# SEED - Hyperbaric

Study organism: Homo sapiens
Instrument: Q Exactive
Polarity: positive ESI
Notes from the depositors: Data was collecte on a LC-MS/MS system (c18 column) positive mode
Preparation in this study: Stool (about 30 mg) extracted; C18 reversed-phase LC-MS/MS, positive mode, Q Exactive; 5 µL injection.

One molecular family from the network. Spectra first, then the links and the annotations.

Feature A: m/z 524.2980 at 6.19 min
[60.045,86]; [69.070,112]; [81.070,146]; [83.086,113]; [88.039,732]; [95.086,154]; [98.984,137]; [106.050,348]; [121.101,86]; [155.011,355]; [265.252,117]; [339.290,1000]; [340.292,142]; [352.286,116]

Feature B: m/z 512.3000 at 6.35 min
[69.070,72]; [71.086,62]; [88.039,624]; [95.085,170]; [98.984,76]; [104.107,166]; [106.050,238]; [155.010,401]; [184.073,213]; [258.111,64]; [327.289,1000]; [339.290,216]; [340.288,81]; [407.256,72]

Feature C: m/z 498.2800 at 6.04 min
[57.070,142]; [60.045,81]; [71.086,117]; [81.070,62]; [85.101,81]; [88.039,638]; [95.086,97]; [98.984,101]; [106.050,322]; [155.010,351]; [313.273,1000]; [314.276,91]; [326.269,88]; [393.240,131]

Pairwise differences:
A vs C: delta m/z 26.018, +C2H2
A vs B: delta m/z 11.998, +C

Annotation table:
A: Tentative: LPS 18:1 (C24H46NO9P, [M+H]+).
C: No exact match. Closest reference: LPS 18:1 ([M+H]+ 524.2983), shifted by -26.0157 (-C2H2). So [M+H]+ of C22H44NO9P. Treat the relationship as a lead only.
B: A -C, so C23H46NO9P as [M+H]+; structure inferred from the neighbour only.
